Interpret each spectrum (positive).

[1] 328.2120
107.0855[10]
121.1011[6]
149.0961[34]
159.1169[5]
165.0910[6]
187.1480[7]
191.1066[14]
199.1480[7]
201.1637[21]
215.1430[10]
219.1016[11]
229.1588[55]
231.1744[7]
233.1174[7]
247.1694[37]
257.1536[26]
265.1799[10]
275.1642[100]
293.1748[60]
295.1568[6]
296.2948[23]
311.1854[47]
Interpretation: Level 3: related to the [M+NH4]+ ion of Isolactarorufin, CC1(C)CC2C(C1)C(C)(O)C13CC1(COC3=O)C2O, with +C2H4O (+44.0262 Da). Likely C17H26O5, observed as [M+NH4]+. The scaffold is a hypothesis. Eluted at 9.1 min.
Peak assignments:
- 107.0855: C8H11+
- 121.1011: C9H13+
- 149.0961: C10H13O+ (C7H17NO4 lost)
- 159.1169: C12H15+ (C5H15NO5 lost)
- 165.0910: C10H13O2+ (C7H17NO3 lost)
- 215.1430: C15H19O+ (C2H11NO4 lost)
- 229.1588: C16H21O+ (CH9NO4 lost)
- 247.1694: C16H23O2+ (CH7NO3 lost)
- 257.1536: C17H21O2+ (H9NO3 lost)
- 265.1799: C16H25O3+ (CH5NO2 lost)
- 275.1642: C17H23O3+ (2 H2O + NH3 lost)
- 293.1748: C17H25O4+ (H2O + NH3 lost)
- 311.1854: C17H27O5+ (NH3 lost)

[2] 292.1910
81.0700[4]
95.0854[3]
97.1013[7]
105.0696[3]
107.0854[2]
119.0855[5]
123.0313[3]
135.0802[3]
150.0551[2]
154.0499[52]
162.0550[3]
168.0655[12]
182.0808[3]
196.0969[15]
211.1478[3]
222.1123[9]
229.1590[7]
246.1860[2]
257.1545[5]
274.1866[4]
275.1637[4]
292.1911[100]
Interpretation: The ion is C17H26NO3+. Eluted at 9.1 min.
Peak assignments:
- 81.0700: C6H9+
- 95.0854: C7H11+ (C10H15NO3 lost)
- 97.1013: C7H13+ (C10H13NO3 lost)
- 105.0696: C8H9+ (C9H17NO3 lost)
- 107.0854: C8H11+ (C9H15NO3 lost)
- 119.0855: C9H11+ (C8H15NO3 lost)
- 135.0802: C9H11O+ (C8H15NO2 lost)
- 154.0499: C7H8NO3+ (C10H18 lost)
- 162.0550: C9H8NO2+ (C8H18O lost)
- 168.0655: C8H10NO3+ (C9H16 lost)
- 182.0808: C9H12NO3+ (C8H14 lost)
- 196.0969: C10H14NO3+ (C7H12 lost)
- 211.1478: C16H19+ (CH7NO3 lost)
- 222.1123: C12H16NO3+ (C5H10 lost)
- 229.1590: C16H21O+ (CH5NO2 lost)
- 246.1860: C16H24NO+ (CH2O2 lost)
- 257.1545: C17H21O2+ (H2O + NH3 lost)
- 275.1637: C17H23O3+ (NH3 lost)
- 292.1911: C17H26NO3+ (precursor)

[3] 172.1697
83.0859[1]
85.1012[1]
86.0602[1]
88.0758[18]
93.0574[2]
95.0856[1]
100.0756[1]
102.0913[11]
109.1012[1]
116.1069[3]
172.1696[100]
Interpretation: Likely formula C10H21NO ([M+H]+, ion C10H22NO+). Eluted at 9.1 min.
Peak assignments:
- 85.1012: C6H13+ (C4H9NO lost)
- 88.0758: C4H10NO+ (C6H12 lost)
- 95.0856: C7H11+ (C3H11NO lost)
- 102.0913: C5H12NO+ (C5H10 lost)
- 109.1012: C8H13+ (C2H9NO lost)
- 116.1069: C6H14NO+ (C4H8 lost)
- 172.1696: C10H22NO+ (precursor)
Chance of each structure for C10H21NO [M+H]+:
- Decanamide, CCCCCCCCCC(N)=O, p=0.20
- not listed, p=0.80

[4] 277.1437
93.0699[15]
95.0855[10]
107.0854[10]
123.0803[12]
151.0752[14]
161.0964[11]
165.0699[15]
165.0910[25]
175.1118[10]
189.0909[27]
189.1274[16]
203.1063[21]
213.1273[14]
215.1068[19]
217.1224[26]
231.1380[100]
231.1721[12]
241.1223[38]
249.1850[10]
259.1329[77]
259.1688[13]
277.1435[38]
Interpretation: The ion is C16H21O4+. Eluted at 9.1 min.
Peak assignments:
- 93.0699: C7H9+ (C9H12O4 lost)
- 95.0855: C7H11+ (C9H10O4 lost)
- 107.0854: C8H11+ (C8H10O4 lost)
- 123.0803: C8H11O+ (C8H10O3 lost)
- 151.0752: C9H11O2+ (C7H10O2 lost)
- 161.0964: C11H13O+ (C5H8O3 lost)
- 165.0699: C13H9+ (C3H12O4 lost)
- 165.0910: C10H13O2+ (C6H8O2 lost)
- 175.1118: C12H15O+ (C4H6O3 lost)
- 189.0909: C12H13O2+ (C4H8O2 lost)
- 189.1274: C13H17O+ (C3H4O3 lost)
- 203.1063: C13H15O2+ (C3H6O2 lost)
- 213.1273: C15H17O+ (CH2O2 + H2O lost)
- 215.1068: C14H15O2+ (C2H6O2 lost)
- 217.1224: C14H17O2+ (C2H4O2 lost)
- 231.1380: C15H19O2+ (CH2O2 lost)
- 241.1223: C16H17O2+ (2 H2O lost)
- 259.1329: C16H19O3+ (H2O lost)
- 277.1435: C16H21O4+ (precursor)

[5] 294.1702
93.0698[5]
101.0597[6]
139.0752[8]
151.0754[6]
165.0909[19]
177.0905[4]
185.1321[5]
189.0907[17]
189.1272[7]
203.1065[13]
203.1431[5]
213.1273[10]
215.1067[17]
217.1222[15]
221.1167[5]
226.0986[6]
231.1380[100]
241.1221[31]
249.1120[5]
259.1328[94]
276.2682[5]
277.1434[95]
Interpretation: Likely formula C16H20O4 ([M+NH4]+, ion C16H24NO4+). Eluted at 9.1 min.
Peak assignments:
- 93.0698: C7H9+
- 101.0597: C5H9O2+ (C11H15NO2 lost)
- 139.0752: C8H11O2+ (C8H13NO2 lost)
- 151.0754: C9H11O2+ (C7H13NO2 lost)
- 165.0909: C10H13O2+ (C6H11NO2 lost)
- 177.0905: C11H13O2+ (C5H11NO2 lost)
- 185.1321: C14H17+ (C2H7NO4 lost)
- 189.0907: C12H13O2+ (C4H11NO2 lost)
- 189.1272: C13H17O+ (C3H7NO3 lost)
- 203.1065: C13H15O2+ (C3H9NO2 lost)
- 203.1431: C14H19O+ (C2H5NO3 lost)
- 213.1273: C15H17O+ (CH7NO3 lost)
- 215.1067: C14H15O2+ (C2H9NO2 lost)
- 217.1222: C14H17O2+ (C2H7NO2 lost)
- 221.1167: C13H17O3+ (C3H7NO lost)
- 231.1380: C15H19O2+ (CH5NO2 lost)
- 241.1221: C16H17O2+ (2 H2O + NH3 lost)
- 249.1120: C14H17O4+ (C2H7N lost)
- 259.1328: C16H19O3+ (H2O + NH3 lost)
- 277.1434: C16H21O4+ (NH3 lost)
Chance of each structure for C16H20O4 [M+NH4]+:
- CC1=C(C)C(=O)C(CCC2(C)CCC(=O)O2)=C(C)C1=O, p=0.24
- CC(=CCC1=C(C)C(=O)C(C)=C(C)C1=O)CCC(=O)O, p=0.16
- not listed, p=0.60

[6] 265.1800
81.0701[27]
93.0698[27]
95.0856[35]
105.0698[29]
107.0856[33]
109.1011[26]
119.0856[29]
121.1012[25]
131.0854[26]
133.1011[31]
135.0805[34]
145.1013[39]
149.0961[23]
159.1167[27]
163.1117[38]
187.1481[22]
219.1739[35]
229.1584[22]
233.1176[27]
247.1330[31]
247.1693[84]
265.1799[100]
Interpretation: The ion is C16H25O3+. Eluted at 9.1 min.
Peak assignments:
- 81.0701: C6H9+ (C10H16O3 lost)
- 93.0698: C7H9+ (C9H16O3 lost)
- 95.0856: C7H11+ (C9H14O3 lost)
- 105.0698: C8H9+ (C8H16O3 lost)
- 107.0856: C8H11+ (C8H14O3 lost)
- 109.1011: C8H13+ (C8H12O3 lost)
- 119.0856: C9H11+ (C7H14O3 lost)
- 121.1012: C9H13+ (C7H12O3 lost)
- 131.0854: C10H11+ (C6H14O3 lost)
- 133.1011: C10H13+ (C6H12O3 lost)
- 135.0805: C9H11O+ (C7H14O2 lost)
- 145.1013: C11H13+ (C5H12O3 lost)
- 149.0961: C10H13O+ (C6H12O2 lost)
- 159.1167: C12H15+ (C4H10O3 lost)
- 163.1117: C11H15O+ (C5H10O2 lost)
- 187.1481: C14H19+ (C2H6O3 lost)
- 219.1739: C15H23O+ (CH2O2 lost)
- 229.1584: C16H21O+ (2 H2O lost)
- 247.1693: C16H23O2+ (H2O lost)
- 265.1799: C16H25O3+ (precursor)

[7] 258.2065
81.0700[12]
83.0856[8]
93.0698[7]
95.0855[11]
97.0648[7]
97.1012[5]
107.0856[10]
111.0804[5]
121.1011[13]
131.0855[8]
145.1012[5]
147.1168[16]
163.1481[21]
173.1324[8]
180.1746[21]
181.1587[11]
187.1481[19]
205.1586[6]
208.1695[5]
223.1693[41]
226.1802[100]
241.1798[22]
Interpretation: The ion is C14H28NO3+. Eluted at 9.1 min.
Peak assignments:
- 81.0700: C6H9+ (C8H19NO3 lost)
- 83.0856: C6H11+ (C8H17NO3 lost)
- 93.0698: C7H9+ (C7H19NO3 lost)
- 95.0855: C7H11+ (C7H17NO3 lost)
- 97.0648: C6H9O+ (C8H19NO2 lost)
- 97.1012: C7H13+ (C7H15NO3 lost)
- 107.0856: C8H11+ (C6H17NO3 lost)
- 111.0804: C7H11O+ (C7H17NO2 lost)
- 121.1011: C9H13+ (C5H15NO3 lost)
- 131.0855: C10H11+ (C4H17NO3 lost)
- 145.1012: C11H13+ (C3H15NO3 lost)
- 147.1168: C11H15+ (C3H13NO3 lost)
- 163.1481: C12H19+ (C2H9NO3 lost)
- 173.1324: C13H17+ (CH11NO3 lost)
- 180.1746: C12H22N+ (C2H6O3 lost)
- 181.1587: C12H21O+ (C2H7NO2 lost)
- 187.1481: C14H19+ (H9NO3 lost)
- 205.1586: C14H21O+ (2 H2O + NH3 lost)
- 208.1695: C13H22NO+ (CH6O2 lost)
- 223.1693: C14H23O2+ (H2O + NH3 lost)
- 226.1802: C13H24NO2+ (CH4O lost)
- 241.1798: C14H25O3+ (NH3 lost)

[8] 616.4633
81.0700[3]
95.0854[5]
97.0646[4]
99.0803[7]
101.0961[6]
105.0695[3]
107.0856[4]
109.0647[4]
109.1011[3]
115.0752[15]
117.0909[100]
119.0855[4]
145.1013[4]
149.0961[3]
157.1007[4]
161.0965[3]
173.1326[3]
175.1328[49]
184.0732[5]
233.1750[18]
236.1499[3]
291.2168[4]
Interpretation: [M+NH4]+ of C30H62O11: PPG (10), CC(O)COC(C)COC(C)COC(C)COC(C)COC(C)COC(C)COC(C)COC(C)COC(C)CO, or an isomer much like it. Eluted at 9.2 min.
Peak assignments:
- 95.0854: C7H11+
- 97.0646: C6H9O+
- 99.0803: C6H11O+
- 101.0961: C6H13O+
- 107.0856: C8H11+
- 109.0647: C7H9O+
- 115.0752: C6H11O2+
- 117.0909: C6H13O2+
- 145.1013: C11H13+
- 175.1328: C9H19O3+
- 233.1750: C12H25O4+
Chance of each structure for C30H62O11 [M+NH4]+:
- PPG (10), CC(O)COC(C)COC(C)COC(C)COC(C)COC(C)COC(C)COC(C)COC(C)COC(C)CO, p=0.46
- CC(O)COC(C)COC(C)COC(C)COC(C)COCC(C)OCC(C)OCC(C)OCC(C)OCC(C)O, p=0.10
- not listed, p=0.44

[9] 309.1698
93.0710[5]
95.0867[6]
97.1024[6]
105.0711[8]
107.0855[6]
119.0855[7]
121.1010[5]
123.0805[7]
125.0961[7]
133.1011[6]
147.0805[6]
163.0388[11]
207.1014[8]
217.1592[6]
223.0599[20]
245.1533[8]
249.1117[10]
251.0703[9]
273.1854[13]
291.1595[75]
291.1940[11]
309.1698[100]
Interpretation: The ion is C17H25O5+. Eluted at 9.2 min.
Peak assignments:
- 107.0855: C8H11+
- 119.0855: C9H11+ (C8H14O5 lost)
- 121.1010: C9H13+ (C8H12O5 lost)
- 123.0805: C8H11O+ (C9H14O4 lost)
- 125.0961: C8H13O+ (C9H12O4 lost)
- 133.1011: C10H13+ (C7H12O5 lost)
- 147.0805: C10H11O+ (C7H14O4 lost)
- 163.0388: C9H7O3+ (C8H18O2 lost)
- 207.1014: C12H15O3+ (C5H10O2 lost)
- 217.1592: C15H21O+ (C2H4O4 lost)
- 223.0599: C11H11O5+ (C6H14 lost)
- 245.1533: C16H21O2+ (CH2O2 + H2O lost)
- 249.1117: C14H17O4+ (C3H8O lost)
- 291.1595: C17H23O4+ (H2O lost)
- 309.1698: C17H25O5+ (precursor)
Chance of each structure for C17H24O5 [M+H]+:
- CC1C(=O)OC23OC24C(C)C2(CCC4(C)CCC13)OCCO2, p=0.20
- not listed, p=0.80

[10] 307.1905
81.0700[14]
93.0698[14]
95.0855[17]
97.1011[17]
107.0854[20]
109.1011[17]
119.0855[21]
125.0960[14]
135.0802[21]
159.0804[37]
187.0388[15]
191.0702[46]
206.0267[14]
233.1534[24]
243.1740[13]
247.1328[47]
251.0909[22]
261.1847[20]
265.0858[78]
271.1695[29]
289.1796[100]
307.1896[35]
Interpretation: The ion is C18H27O4+. Eluted at 9.2 min.
Peak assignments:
- 81.0700: C6H9+
- 93.0698: C7H9+
- 95.0855: C7H11+
- 97.1011: C7H13+
- 107.0854: C8H11+
- 109.1011: C8H13+ (C10H14O4 lost)
- 119.0855: C9H11+ (C9H16O4 lost)
- 125.0960: C8H13O+ (C10H14O3 lost)
- 135.0802: C9H11O+ (C9H16O3 lost)
- 159.0804: C11H11O+ (C7H16O3 lost)
- 191.0702: C11H11O3+ (C7H16O lost)
- 233.1534: C15H21O2+ (C3H6O2 lost)
- 243.1740: C17H23O+ (CH2O2 + H2O lost)
- 247.1328: C15H19O3+ (C3H8O lost)
- 261.1847: C17H25O2+ (CH2O2 lost)
- 271.1695: C18H23O2+ (2 H2O lost)
- 289.1796: C18H25O3+ (H2O lost)
- 307.1896: C18H27O4+ (precursor)

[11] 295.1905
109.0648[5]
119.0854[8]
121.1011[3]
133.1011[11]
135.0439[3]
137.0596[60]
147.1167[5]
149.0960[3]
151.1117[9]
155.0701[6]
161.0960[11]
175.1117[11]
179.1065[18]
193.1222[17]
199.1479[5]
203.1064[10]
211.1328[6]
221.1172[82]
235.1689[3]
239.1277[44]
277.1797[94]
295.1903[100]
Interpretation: The ion is C17H27O4+. Eluted at 9.2 min.
Peak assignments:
- 109.0648: C7H9O+ (C10H18O3 lost)
- 119.0854: C9H11+ (C8H16O4 lost)
- 133.1011: C10H13+ (C7H14O4 lost)
- 137.0596: C8H9O2+ (C9H18O2 lost)
- 147.1167: C11H15+ (C6H12O4 lost)
- 151.1117: C10H15O+ (C7H12O3 lost)
- 155.0701: C8H11O3+ (C9H16O lost)
- 161.0960: C11H13O+ (C6H14O3 lost)
- 175.1117: C12H15O+ (C5H12O3 lost)
- 179.1065: C11H15O2+ (C6H12O2 lost)
- 193.1222: C12H17O2+ (C5H10O2 lost)
- 199.1479: C15H19+ (C2H8O4 lost)
- 211.1328: C12H19O3+ (C5H8O lost)
- 221.1172: C13H17O3+ (C4H10O lost)
- 239.1277: C13H19O4+ (C4H8 lost)
- 277.1797: C17H25O3+ (H2O lost)
- 295.1903: C17H27O4+ (precursor)

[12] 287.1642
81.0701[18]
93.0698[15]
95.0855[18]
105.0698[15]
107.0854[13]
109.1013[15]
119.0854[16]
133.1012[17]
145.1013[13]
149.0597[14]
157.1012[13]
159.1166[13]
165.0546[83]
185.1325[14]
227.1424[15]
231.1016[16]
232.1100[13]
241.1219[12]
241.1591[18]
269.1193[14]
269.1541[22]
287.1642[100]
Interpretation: The ion is C18H23O3+. Eluted at 9.2 min.
Peak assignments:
- 81.0701: C6H9+
- 93.0698: C7H9+ (C11H14O3 lost)
- 95.0855: C7H11+ (C11H12O3 lost)
- 105.0698: C8H9+ (C10H14O3 lost)
- 107.0854: C8H11+ (C10H12O3 lost)
- 109.1013: C8H13+ (C10H10O3 lost)
- 119.0854: C9H11+ (C9H12O3 lost)
- 133.1012: C10H13+ (C8H10O3 lost)
- 145.1013: C11H13+ (C7H10O3 lost)
- 149.0597: C9H9O2+ (C9H14O lost)
- 157.1012: C12H13+ (C6H10O3 lost)
- 159.1166: C12H15+ (C6H8O3 lost)
- 165.0546: C9H9O3+ (C9H14 lost)
- 185.1325: C14H17+ (C4H6O3 lost)
- 227.1424: C16H19O+ (C2H4O2 lost)
- 231.1016: C14H15O3+ (C4H8 lost)
- 232.1100: C14H16O3+•
- 241.1219: C16H17O2+ (C2H6O lost)
- 241.1591: C17H21O+ (CH2O2 lost)
- 269.1541: C18H21O2+ (H2O lost)
- 287.1642: C18H23O3+ (precursor)

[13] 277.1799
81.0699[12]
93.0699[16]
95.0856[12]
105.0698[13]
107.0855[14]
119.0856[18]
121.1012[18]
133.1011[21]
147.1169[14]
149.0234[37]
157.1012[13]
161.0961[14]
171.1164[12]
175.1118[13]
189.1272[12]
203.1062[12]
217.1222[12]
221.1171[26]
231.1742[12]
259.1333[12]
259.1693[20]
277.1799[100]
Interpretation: The ion is C17H25O3+. Co-elutes with scan 11, which gives this ion as a fragment: possibly formed in the source. Eluted at 9.2 min.
Peak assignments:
- 81.0699: C6H9+ (C11H16O3 lost)
- 93.0699: C7H9+ (C10H16O3 lost)
- 95.0856: C7H11+ (C10H14O3 lost)
- 105.0698: C8H9+ (C9H16O3 lost)
- 107.0855: C8H11+ (C9H14O3 lost)
- 119.0856: C9H11+ (C8H14O3 lost)
- 121.1012: C9H13+ (C8H12O3 lost)
- 133.1011: C10H13+ (C7H12O3 lost)
- 147.1169: C11H15+ (C6H10O3 lost)
- 149.0234: C8H5O3+ (C9H20 lost)
- 157.1012: C12H13+ (C5H12O3 lost)
- 161.0961: C11H13O+ (C6H12O2 lost)
- 171.1164: C13H15+ (C4H10O3 lost)
- 175.1118: C12H15O+ (C5H10O2 lost)
- 189.1272: C13H17O+ (C4H8O2 lost)
- 203.1062: C13H15O2+ (C4H10O lost)
- 217.1222: C14H17O2+ (C3H8O lost)
- 221.1171: C13H17O3+ (C4H8 lost)
- 231.1742: C16H23O+ (CH2O2 lost)
- 259.1693: C17H23O2+ (H2O lost)
- 277.1799: C17H25O3+ (precursor)

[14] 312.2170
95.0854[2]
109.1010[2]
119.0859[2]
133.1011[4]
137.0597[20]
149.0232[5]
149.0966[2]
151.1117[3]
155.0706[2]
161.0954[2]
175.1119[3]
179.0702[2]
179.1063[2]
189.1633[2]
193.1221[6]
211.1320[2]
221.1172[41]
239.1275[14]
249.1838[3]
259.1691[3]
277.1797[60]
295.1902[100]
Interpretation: Likely formula C17H26O4 ([M+NH4]+, ion C17H30NO4+). Eluted at 9.2 min.
Peak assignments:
- 133.1011: C10H13+ (C7H17NO4 lost)
- 137.0597: C8H9O2+ (C9H21NO2 lost)
- 149.0232: C8H5O3+ (C9H25NO lost)
- 193.1221: C12H17O2+ (C5H13NO2 lost)
- 239.1275: C13H19O4+ (C4H11N lost)
- 277.1797: C17H25O3+ (H2O + NH3 lost)
- 295.1902: C17H27O4+ (NH3 lost)

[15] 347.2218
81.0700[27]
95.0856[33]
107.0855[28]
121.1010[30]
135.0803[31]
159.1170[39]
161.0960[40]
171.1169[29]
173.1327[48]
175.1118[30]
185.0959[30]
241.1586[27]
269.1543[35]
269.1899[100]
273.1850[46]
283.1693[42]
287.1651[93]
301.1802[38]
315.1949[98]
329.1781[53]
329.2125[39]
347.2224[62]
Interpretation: Likely formula C21H30O4 ([M+H]+, ion C21H31O4+). Eluted at 9.2 min.
Peak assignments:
- 81.0700: C6H9+
- 95.0856: C7H11+
- 107.0855: C8H11+
- 121.1010: C9H13+
- 135.0803: C9H11O+
- 159.1170: C12H15+ (C9H16O4 lost)
- 161.0960: C11H13O+ (C10H18O3 lost)
- 171.1169: C13H15+ (C8H16O4 lost)
- 173.1327: C13H17+ (C8H14O4 lost)
- 175.1118: C12H15O+ (C9H16O3 lost)
- 185.0959: C13H13O+ (C8H18O3 lost)
- 241.1586: C17H21O+ (C4H10O3 lost)
- 269.1543: C18H21O2+ (C3H10O2 lost)
- 269.1899: C19H25O+ (C2H6O3 lost)
- 273.1850: C18H25O2+ (C3H6O2 lost)
- 283.1693: C19H23O2+ (C2H8O2 lost)
- 287.1651: C18H23O3+ (C3H8O lost)
- 301.1802: C19H25O3+ (C2H6O lost)
- 315.1949: C20H27O3+ (CH4O lost)
- 347.2224: C21H31O4+ (precursor)

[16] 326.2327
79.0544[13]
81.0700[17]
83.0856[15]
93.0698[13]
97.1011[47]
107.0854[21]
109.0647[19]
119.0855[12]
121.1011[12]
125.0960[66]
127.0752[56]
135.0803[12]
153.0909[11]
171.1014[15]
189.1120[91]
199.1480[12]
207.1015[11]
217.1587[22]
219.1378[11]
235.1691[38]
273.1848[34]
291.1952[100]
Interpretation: The ion is C18H32NO4+. Eluted at 9.2 min.
Peak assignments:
- 79.0544: C6H7+
- 81.0700: C6H9+
- 83.0856: C6H11+
- 93.0698: C7H9+
- 97.1011: C7H13+
- 107.0854: C8H11+
- 109.0647: C7H9O+
- 119.0855: C9H11+
- 121.1011: C9H13+
- 125.0960: C8H13O+
- 127.0752: C7H11O2+ (C11H21NO2 lost)
- 135.0803: C9H11O+ (C9H21NO3 lost)
- 153.0909: C9H13O2+ (C9H19NO2 lost)
- 171.1014: C9H15O3+ (C9H17NO lost)
- 189.1120: C9H17O4+ (C9H15N lost)
- 199.1480: C15H19+ (C3H13NO4 lost)
- 217.1587: C15H21O+ (C3H11NO3 lost)
- 235.1691: C15H23O2+ (C3H9NO2 lost)
- 273.1848: C18H25O2+ (2 H2O + NH3 lost)
- 291.1952: C18H27O3+ (H2O + NH3 lost)

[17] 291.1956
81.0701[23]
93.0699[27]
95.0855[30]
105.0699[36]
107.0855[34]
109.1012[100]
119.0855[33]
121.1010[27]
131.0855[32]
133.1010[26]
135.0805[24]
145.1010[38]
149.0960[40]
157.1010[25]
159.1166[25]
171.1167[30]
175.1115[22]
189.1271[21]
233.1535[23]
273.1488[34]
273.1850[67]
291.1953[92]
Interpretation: Level 3: related to the [M+H-2H2O]+ ion of Dihydroartemisinin, CC1CCC2C(C)C(O)OC3OC4(C)CCC1C32OO4, with +C3H6 (+42.0470 Da). Ion formula C18H27O3+. The formula is firmer than the structure. Possibly an in-source product of scan 16. Eluted at 9.2 min.
Peak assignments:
- 81.0701: C6H9+
- 93.0699: C7H9+ (C11H18O3 lost)
- 95.0855: C7H11+ (C11H16O3 lost)
- 105.0699: C8H9+ (C10H18O3 lost)
- 107.0855: C8H11+ (C10H16O3 lost)
- 109.1012: C8H13+ (C10H14O3 lost)
- 119.0855: C9H11+ (C9H16O3 lost)
- 121.1010: C9H13+ (C9H14O3 lost)
- 131.0855: C10H11+ (C8H16O3 lost)
- 133.1010: C10H13+ (C8H14O3 lost)
- 135.0805: C9H11O+ (C9H16O2 lost)
- 145.1010: C11H13+ (C7H14O3 lost)
- 149.0960: C10H13O+ (C8H14O2 lost)
- 157.1010: C12H13+ (C6H14O3 lost)
- 159.1166: C12H15+ (C6H12O3 lost)
- 171.1167: C13H15+ (C5H12O3 lost)
- 175.1115: C12H15O+ (C6H12O2 lost)
- 189.1271: C13H17O+ (C5H10O2 lost)
- 233.1535: C15H21O2+ (C3H6O lost)
- 273.1850: C18H25O2+ (H2O lost)
- 291.1953: C18H27O3+ (precursor)

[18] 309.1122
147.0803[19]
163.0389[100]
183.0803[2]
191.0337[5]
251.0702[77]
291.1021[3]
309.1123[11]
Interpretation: Likely formula C19H16O4 ([M+H]+, ion C19H17O4+). Class: Coumarins and derivatives. Eluted at 9.3 min.
Peak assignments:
- 147.0803: C10H11O+ (C9H6O3 lost)
- 163.0389: C9H7O3+ (C10H10O lost)
- 191.0337: C10H7O4+ (C9H10 lost)
- 251.0702: C16H11O3+ (C3H6O lost)
- 309.1123: C19H17O4+ (precursor)

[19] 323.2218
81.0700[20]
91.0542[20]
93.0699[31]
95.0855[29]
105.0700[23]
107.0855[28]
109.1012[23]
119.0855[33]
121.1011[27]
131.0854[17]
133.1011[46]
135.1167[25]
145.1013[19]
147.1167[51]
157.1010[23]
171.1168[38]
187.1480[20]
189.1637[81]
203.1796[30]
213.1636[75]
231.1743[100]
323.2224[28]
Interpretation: The ion is C19H31O4+. Eluted at 9.3 min.
Peak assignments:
- 81.0700: C6H9+
- 91.0542: C7H7+
- 93.0699: C7H9+
- 95.0855: C7H11+
- 105.0700: C8H9+
- 107.0855: C8H11+
- 109.1012: C8H13+
- 119.0855: C9H11+
- 121.1011: C9H13+
- 131.0854: C10H11+ (C9H20O4 lost)
- 133.1011: C10H13+ (C9H18O4 lost)
- 135.1167: C10H15+ (C9H16O4 lost)
- 145.1013: C11H13+ (C8H18O4 lost)
- 147.1167: C11H15+ (C8H16O4 lost)
- 157.1010: C12H13+ (C7H18O4 lost)
- 171.1168: C13H15+ (C6H16O4 lost)
- 187.1480: C14H19+ (C5H12O4 lost)
- 189.1637: C14H21+ (C5H10O4 lost)
- 203.1796: C15H23+ (C4H8O4 lost)
- 213.1636: C16H21+ (C3H10O4 lost)
- 231.1743: C16H23O+ (C3H8O3 lost)
- 323.2224: C19H31O4+ (precursor)

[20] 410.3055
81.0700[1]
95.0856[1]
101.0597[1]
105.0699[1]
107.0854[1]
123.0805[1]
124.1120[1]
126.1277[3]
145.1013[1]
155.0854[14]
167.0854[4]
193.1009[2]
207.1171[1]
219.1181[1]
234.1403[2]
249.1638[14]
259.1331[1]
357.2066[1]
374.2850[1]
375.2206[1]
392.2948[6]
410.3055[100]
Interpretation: Likely formula C27H39NO2 ([M+H]+, ion C27H40NO2+). Class: Steroids and steroid derivatives. Eluted at 9.3 min.
Peak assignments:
- 81.0700: C6H9+
- 95.0856: C7H11+
- 101.0597: C5H9O2+
- 105.0699: C8H9+
- 107.0854: C8H11+
- 123.0805: C8H11O+
- 124.1120: C8H14N+
- 126.1277: C8H16N+
- 145.1013: C11H13+
- 155.0854: C12H11+
- 167.0854: C13H11+
- 193.1009: C15H13+
- 207.1171: C16H15+
- 234.1403: C18H18+•
- 249.1638: C19H21+ (C8H19NO2 lost)
- 374.2850: C27H36N+ (2 H2O lost)
- 392.2948: C27H38NO+ (H2O lost)
- 410.3055: C27H40NO2+ (precursor)

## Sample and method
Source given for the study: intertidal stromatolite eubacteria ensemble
MS platform: Q Exactive
Study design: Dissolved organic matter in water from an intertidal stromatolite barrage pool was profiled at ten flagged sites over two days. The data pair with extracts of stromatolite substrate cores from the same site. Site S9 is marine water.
Run details: method: C18 reverse phase, positive ESI, Q Exactive; setting: stromatolite barrage pool; material: pool water (dissolved organic matter); site: S1
Dataset: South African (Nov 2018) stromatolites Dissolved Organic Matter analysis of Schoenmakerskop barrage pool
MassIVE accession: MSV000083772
